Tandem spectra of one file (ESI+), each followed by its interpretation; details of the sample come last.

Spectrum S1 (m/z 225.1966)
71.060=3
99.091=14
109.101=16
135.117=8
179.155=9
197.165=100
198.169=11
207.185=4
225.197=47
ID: Fragments: 197.165 C11H21N2O+, 109.101 C8H13+. C13H25N2O+; most likely C13H24N2O as [M+H]+. No structure assigned. RT = 56 s

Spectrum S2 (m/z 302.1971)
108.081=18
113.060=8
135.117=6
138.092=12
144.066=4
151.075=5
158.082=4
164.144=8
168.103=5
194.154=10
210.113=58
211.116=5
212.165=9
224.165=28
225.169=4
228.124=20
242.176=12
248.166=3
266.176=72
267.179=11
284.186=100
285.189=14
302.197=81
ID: C15H28NO5+; most likely C15H27NO5 as [M+H]+. No structure assigned. RT = 103 s

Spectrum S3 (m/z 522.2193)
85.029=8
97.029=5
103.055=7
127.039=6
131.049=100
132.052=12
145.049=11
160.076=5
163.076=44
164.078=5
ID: Peaks explained: 163.076 C10H11O2+, 145.049 C6H9O4+, 131.049 C9H7O+. C22H36NO13+; most likely C22H32O13 as [M+NH4]+. No structure assigned. RT = 115 s

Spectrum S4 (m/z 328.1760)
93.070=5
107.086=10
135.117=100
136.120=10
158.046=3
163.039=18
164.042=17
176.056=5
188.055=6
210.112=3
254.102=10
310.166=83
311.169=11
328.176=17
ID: C16H26NO6+; most likely C16H25NO6 as [M+H]+. No structure assigned. RT = 105 s

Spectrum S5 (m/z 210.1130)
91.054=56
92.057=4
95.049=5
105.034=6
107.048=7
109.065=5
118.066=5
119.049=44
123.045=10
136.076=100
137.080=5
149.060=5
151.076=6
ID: [M+H]+ of C11H15NO3: Tyrosine ethyl ester, CCOC(=O)C(N)Cc1ccc(O)cc1. Class: Carboxylic acids and derivatives. RT = 105 s.
Candidates for C11H15NO3 [M+H]+, with the chance of each: Tyrosine ethyl ester, CCOC(=O)C(N)Cc1ccc(O)cc1: 0.93; other: 0.07

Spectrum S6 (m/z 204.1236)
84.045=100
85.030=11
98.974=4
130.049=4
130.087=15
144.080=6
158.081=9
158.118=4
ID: Peaks explained: 158.118 C8H16NO2+, 158.081 C7H12NO3+, 130.087 C6H12NO2+, 85.030 C4H5O2+, 84.045 C4H6NO+. Composition C9H18NO4+; not identified further. Class: Carboxylic acids and derivatives. RT = 110 s

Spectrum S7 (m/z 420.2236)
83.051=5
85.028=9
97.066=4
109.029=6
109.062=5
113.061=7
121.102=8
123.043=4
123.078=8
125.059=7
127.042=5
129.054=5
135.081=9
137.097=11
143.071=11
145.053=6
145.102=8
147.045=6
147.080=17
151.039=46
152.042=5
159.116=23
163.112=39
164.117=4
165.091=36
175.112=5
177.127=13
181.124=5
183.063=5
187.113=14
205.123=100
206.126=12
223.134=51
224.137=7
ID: Main product ions: 223.134 C13H19O3+, 205.123 C13H17O2+, 163.112 C11H15O+, 151.039 C8H7O3+. C19H34NO9+; most likely C19H30O9 as [M+NH4]+. No structure assigned. RT = 107 s

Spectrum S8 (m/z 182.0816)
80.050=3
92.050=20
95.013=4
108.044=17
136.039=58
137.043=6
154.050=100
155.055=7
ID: C9H12NO3+; most likely C9H11NO3 as [M+H]+. No structure assigned. Class: Pyridines and derivatives. RT = 57 s

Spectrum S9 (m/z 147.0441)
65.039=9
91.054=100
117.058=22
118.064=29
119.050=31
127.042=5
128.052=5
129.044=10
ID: Peaks explained: 119.050 C8H7O+, 91.054 C7H7+. Composition C9H7O2+; not identified further. RT = 72 s

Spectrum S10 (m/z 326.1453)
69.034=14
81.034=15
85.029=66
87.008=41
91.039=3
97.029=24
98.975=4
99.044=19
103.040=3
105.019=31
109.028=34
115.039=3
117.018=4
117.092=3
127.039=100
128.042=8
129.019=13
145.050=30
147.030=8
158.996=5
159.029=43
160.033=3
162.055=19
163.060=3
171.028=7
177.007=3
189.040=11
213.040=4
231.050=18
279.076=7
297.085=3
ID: C12H24NO9+; most likely C12H20O9 as [M+NH4]+. No structure assigned. Class: Organooxygen compounds. RT = 87 s.
Candidates for C12H20O9 [M+NH4]+, with the chance of each: CC(C)OC1OC(COC(=O)CC(=O)O)C(O)C(O)C1O (in silico): 0.13; CCCOC1OC(COC(=O)CC(=O)O)C(O)C(O)C1O (in silico): 0.05; other: 0.82

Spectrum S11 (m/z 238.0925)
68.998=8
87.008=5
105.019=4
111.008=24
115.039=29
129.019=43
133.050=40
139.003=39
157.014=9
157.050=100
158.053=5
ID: Main product ions: 157.050 C7H9O4+, 133.050 C5H9O4+, 129.019 C5H5O4+. C8H16NO7+; most likely C8H12O7 as [M+NH4]+. No structure assigned. Class: Carboxylic acids and derivatives. RT = 62 s.
Candidates for C8H12O7 [M+NH4]+, with the chance of each: 2-(2-ethoxy-2-oxoethyl)-2-hydroxybutanedioic acid, CCOC(=O)CC(O)(CC(=O)O)C(=O)O: 0.24; 3-ethoxycarbonyl-3-hydroxypentanedioic acid, CCOC(=O)C(O)(CC(=O)O)CC(=O)O: 0.06; other: 0.70

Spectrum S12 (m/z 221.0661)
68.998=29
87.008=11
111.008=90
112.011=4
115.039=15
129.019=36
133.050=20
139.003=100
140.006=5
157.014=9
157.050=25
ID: C8H13O7+; most likely C8H12O7 as [M+H]+. No structure assigned. Class: Carboxylic acids and derivatives. RT = 63 s.
Candidates for C8H12O7 [M+H]+, with the chance of each: 2-(2-ethoxy-2-oxoethyl)-2-hydroxybutanedioic acid, CCOC(=O)CC(O)(CC(=O)O)C(=O)O: 0.40; Citronensauredimethylester, COC(=O)CC(O)(CC(=O)OC)C(=O)O: 0.04; 3-ethoxycarbonyl-3-hydroxypentanedioic acid, CCOC(=O)C(O)(CC(=O)O)CC(=O)O: 0.03; other: 0.53

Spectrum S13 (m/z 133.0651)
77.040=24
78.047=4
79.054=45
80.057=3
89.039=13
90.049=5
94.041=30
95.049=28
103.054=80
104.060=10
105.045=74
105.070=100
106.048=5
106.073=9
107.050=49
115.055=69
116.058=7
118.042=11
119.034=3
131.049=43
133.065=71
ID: Main product ions: 115.055 C9H7+, 105.070 C8H9+, 103.054 C8H7+. Composition C9H9O+; not identified further. RT = 80 s

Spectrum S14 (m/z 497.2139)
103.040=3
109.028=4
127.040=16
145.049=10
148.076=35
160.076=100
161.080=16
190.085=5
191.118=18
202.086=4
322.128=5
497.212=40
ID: C23H33N2O10+; most likely C23H32N2O10 as [M+H]+. No structure assigned. Class: Saccharolipids. RT = 110 s.
Candidates for C23H32N2O10 [M+H]+, with the chance of each: CNCCc1c[nH]c2ccc(OC3OC(COC(=O)CC(C)(O)CC(=O)O)C(O)C(O)C3O)cc12 (in silico): 0.18; other: 0.82

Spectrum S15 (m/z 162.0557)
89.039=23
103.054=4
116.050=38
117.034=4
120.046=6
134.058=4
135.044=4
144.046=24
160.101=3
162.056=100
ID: Composition C9H8NO2+; not identified further. Class: Quinolines and derivatives. RT = 90 s

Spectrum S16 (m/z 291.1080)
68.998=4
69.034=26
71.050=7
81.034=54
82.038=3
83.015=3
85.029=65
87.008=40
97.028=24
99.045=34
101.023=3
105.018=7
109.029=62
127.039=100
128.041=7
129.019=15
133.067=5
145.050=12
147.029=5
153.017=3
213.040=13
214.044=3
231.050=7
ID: Composition C12H19O8+; not identified further. Class: Organooxygen compounds. RT = 86 s.
Candidates for C12H20O9 [M+H-H2O]+, with the chance of each: CC(C)OC1OC(COC(=O)CC(=O)O)C(O)C(O)C1O (in silico): 0.18; other: 0.82

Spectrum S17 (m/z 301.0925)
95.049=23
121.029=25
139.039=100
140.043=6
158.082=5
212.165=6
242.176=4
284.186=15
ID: C13H17O8+; most likely C13H16O8 as [M+H]+. No structure assigned. RT = 55 s

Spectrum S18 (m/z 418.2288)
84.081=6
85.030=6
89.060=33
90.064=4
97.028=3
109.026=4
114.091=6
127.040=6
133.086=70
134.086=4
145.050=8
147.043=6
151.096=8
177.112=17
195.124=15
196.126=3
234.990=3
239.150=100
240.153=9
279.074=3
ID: C16H36NO11+; most likely C16H32O11 as [M+NH4]+. No structure assigned. Class: Organooxygen compounds. RT = 89 s.
Candidates for C16H32O11 [M+NH4]+, with the chance of each: OCCOCCOCCOCCOCCOC1OC(CO)C(O)C(O)C1O (in silico): 0.20; other: 0.80

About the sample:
Source given for the study: food metagenome
Mass spectrometer: maXis
Study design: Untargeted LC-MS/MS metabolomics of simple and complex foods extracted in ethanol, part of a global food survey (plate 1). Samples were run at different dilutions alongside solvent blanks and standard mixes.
Preparation in this study: Foods extracted in ethanol; C18 reversed-phase UHPLC on a Bruker maXis Impact, positive polarity LC-MS/MS.
Material: food
Extract: ethanol
Dose: 1x dilution
Method: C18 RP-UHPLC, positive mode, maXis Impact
Dataset: FOOD Project - Plate 1
